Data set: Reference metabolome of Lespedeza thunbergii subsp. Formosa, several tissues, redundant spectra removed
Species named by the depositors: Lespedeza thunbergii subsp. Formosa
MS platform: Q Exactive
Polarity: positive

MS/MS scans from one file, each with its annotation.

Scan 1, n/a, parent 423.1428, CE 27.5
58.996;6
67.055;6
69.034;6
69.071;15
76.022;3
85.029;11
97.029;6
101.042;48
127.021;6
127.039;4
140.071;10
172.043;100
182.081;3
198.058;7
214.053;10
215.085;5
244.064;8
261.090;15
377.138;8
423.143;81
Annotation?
Ion C16H27N2O9S+, likely [M+H]+ of C16H26N2O9S; structure open.
Peak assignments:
- m/z 423.143 precursor
- m/z 377.138 C15H25N2O7S+ loss of CH2O2
- m/z 261.090 C10H17N2O4S+
- m/z 244.064 C10H14NO4S+
- m/z 215.085 C9H15N2O2S+
- m/z 198.058 C9H12NO2S+
- m/z 172.043 C7H10NO2S+
- m/z 140.071 C7H10NO2+
- m/z 127.021 C6H7OS+
- m/z 101.042 C5H9S+
- m/z 97.029 C5H5O2+
- m/z 85.029 C4H5O2+
- m/z 69.071 C5H9+
- m/z 69.034 C4H5O+
- m/z 67.055 C5H7+
- m/z 58.996 C2H3S+

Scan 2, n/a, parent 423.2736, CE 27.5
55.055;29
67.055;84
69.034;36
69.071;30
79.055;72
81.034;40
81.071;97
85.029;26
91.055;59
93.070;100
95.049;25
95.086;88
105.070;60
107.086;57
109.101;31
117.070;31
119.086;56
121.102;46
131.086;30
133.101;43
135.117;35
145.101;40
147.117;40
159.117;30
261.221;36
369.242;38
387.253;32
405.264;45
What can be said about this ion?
The ion is C24H39O6+.
Peak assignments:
- m/z 405.264 C24H37O5+ loss of H2O
- m/z 387.253 C24H35O4+ loss of 2 H2O
- m/z 369.242 C24H33O3+ loss of 3 H2O
- m/z 261.221 C18H29O+
- m/z 159.117 C12H15+
- m/z 147.117 C11H15+
- m/z 145.101 C11H13+
- m/z 135.117 C10H15+
- m/z 133.101 C10H13+
- m/z 131.086 C10H11+
- m/z 121.102 C9H13+
- m/z 119.086 C9H11+
- m/z 117.070 C9H9+
- m/z 109.101 C8H13+
- m/z 107.086 C8H11+
- m/z 105.070 C8H9+
- m/z 95.086 C7H11+
- m/z 95.049 C6H7O+
- m/z 93.070 C7H9+
- m/z 91.055 C7H7+
- m/z 85.029 C4H5O2+
- m/z 81.071 C6H9+
- m/z 81.034 C5H5O+
- m/z 79.055 C6H7+
- m/z 69.071 C5H9+
- m/z 69.034 C4H5O+
- m/z 67.055 C5H7+
- m/z 55.055 C4H7+

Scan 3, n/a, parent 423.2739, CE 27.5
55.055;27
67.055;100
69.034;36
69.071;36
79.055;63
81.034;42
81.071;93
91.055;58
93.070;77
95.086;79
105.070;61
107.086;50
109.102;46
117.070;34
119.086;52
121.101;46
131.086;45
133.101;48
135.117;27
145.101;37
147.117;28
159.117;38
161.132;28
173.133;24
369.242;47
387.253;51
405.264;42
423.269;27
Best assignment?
The ion is C24H39O6+.
Peak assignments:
- m/z 405.264 C24H37O5+ loss of H2O
- m/z 387.253 C24H35O4+ loss of 2 H2O
- m/z 369.242 C24H33O3+ loss of 3 H2O
- m/z 173.133 C13H17+
- m/z 161.132 C12H17+
- m/z 159.117 C12H15+
- m/z 147.117 C11H15+
- m/z 145.101 C11H13+
- m/z 135.117 C10H15+
- m/z 133.101 C10H13+
- m/z 131.086 C10H11+
- m/z 121.101 C9H13+
- m/z 119.086 C9H11+
- m/z 117.070 C9H9+
- m/z 109.102 C8H13+
- m/z 107.086 C8H11+
- m/z 105.070 C8H9+
- m/z 95.086 C7H11+
- m/z 93.070 C7H9+
- m/z 91.055 C7H7+
- m/z 81.071 C6H9+
- m/z 81.034 C5H5O+
- m/z 79.055 C6H7+
- m/z 69.071 C5H9+
- m/z 69.034 C4H5O+
- m/z 67.055 C5H7+
- m/z 55.055 C4H7+

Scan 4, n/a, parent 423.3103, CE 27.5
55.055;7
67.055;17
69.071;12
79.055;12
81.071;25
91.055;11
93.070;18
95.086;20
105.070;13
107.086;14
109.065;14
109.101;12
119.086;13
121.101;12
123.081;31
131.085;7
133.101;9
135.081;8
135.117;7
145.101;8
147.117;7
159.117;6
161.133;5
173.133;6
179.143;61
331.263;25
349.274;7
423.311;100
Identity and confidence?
Level 3: related to MG 18:3, with +C4H6O (+70.0419 Da). (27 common, 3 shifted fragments) That gives C25H42O5 ([M+H]+). The formula is firmer than the structure.
Peak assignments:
- m/z 423.311 precursor
- m/z 331.263 C22H35O2+ loss of C3H8O3
- m/z 179.143 C12H19O+
- m/z 173.133 C13H17+
- m/z 161.133 C12H17+
- m/z 159.117 C12H15+
- m/z 147.117 C11H15+
- m/z 145.101 C11H13+
- m/z 135.117 C10H15+
- m/z 135.081 C9H11O+
- m/z 133.101 C10H13+
- m/z 131.085 C10H11+
- m/z 121.101 C9H13+
- m/z 119.086 C9H11+
- m/z 109.101 C8H13+
- m/z 107.086 C8H11+
- m/z 105.070 C8H9+
- m/z 95.086 C7H11+
- m/z 93.070 C7H9+
- m/z 91.055 C7H7+
- m/z 81.071 C6H9+
- m/z 79.055 C6H7+
- m/z 69.071 C5H9+
- m/z 67.055 C5H7+
- m/z 55.055 C4H7+

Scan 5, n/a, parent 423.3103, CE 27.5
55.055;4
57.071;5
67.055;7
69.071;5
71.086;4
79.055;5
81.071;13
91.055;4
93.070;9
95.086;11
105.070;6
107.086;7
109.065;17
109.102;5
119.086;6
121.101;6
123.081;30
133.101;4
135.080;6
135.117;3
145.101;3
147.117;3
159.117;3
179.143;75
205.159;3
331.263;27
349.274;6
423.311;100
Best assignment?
Ion C25H43O5+, likely [M+H]+ of C25H42O5; structure open.
Peak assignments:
- m/z 423.311 precursor
- m/z 349.274 C22H37O3+ loss of C3H6O2
- m/z 331.263 C22H35O2+ loss of C3H8O3
- m/z 205.159 C14H21O+
- m/z 179.143 C12H19O+
- m/z 159.117 C12H15+
- m/z 147.117 C11H15+
- m/z 145.101 C11H13+
- m/z 135.117 C10H15+
- m/z 135.080 C9H11O+
- m/z 133.101 C10H13+
- m/z 123.081 C8H11O+
- m/z 121.101 C9H13+
- m/z 119.086 C9H11+
- m/z 109.102 C8H13+
- m/z 109.065 C7H9O+
- m/z 107.086 C8H11+
- m/z 105.070 C8H9+
- m/z 95.086 C7H11+
- m/z 93.070 C7H9+
- m/z 91.055 C7H7+
- m/z 81.071 C6H9+
- m/z 79.055 C6H7+
- m/z 71.086 C5H11+
- m/z 69.071 C5H9+
- m/z 67.055 C5H7+
- m/z 57.071 C4H9+
- m/z 55.055 C4H7+
Candidates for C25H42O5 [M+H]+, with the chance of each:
- CCCCCc1oc(C=CCCCCCCCCC(=O)OCC(O)CO)c(C)c1C (in silico): 0.16
- none of these: 0.84

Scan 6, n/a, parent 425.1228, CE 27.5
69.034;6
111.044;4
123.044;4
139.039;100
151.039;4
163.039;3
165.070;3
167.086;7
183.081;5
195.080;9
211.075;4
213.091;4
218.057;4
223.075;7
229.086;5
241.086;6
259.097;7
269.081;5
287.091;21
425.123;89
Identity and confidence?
Ion C23H21O8+, likely [M+H]+ of C23H20O8; structure open.
Peak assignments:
- m/z 425.123 precursor
- m/z 287.091 C16H15O5+
- m/z 269.081 C16H13O4+
- m/z 259.097 C15H15O4+
- m/z 241.086 C15H13O3+
- m/z 229.086 C14H13O3+
- m/z 223.075 C15H11O2+
- m/z 211.075 C14H11O2+
- m/z 195.080 C14H11O+
- m/z 183.081 C13H11O+
- m/z 167.086 C13H11+
- m/z 139.039 C7H7O3+
- m/z 69.034 C4H5O+

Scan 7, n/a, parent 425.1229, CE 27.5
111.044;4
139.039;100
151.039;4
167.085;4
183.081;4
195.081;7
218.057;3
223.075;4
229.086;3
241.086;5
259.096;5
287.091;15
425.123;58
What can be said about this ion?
Ion C23H21O8+, likely [M+H]+ of C23H20O8; structure open.
Peak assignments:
- m/z 425.123 precursor
- m/z 287.091 C16H15O5+
- m/z 259.096 C15H15O4+
- m/z 241.086 C15H13O3+
- m/z 195.081 C14H11O+
- m/z 167.085 C13H11+
- m/z 139.039 C7H7O3+
- m/z 111.044 C6H7O2+

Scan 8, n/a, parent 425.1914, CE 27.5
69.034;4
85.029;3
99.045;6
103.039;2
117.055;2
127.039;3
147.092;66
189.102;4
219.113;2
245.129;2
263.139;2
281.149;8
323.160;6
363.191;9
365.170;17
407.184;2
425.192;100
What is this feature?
Ion C20H29N2O8+, likely [M+H]+ of C20H28N2O8; structure open. Class: Benzimidazoles.
Peak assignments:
- m/z 425.192 precursor
- m/z 365.170 C18H25N2O6+ loss of C2H4O2
- m/z 363.191 C19H27N2O5+ loss of CH2O3
- m/z 323.160 C16H23N2O5+
- m/z 281.149 C14H21N2O4+
- m/z 189.102 C11H13N2O+
- m/z 147.092 C9H11N2+
- m/z 99.045 C5H7O2+
- m/z 85.029 C4H5O2+
- m/z 69.034 C4H5O+
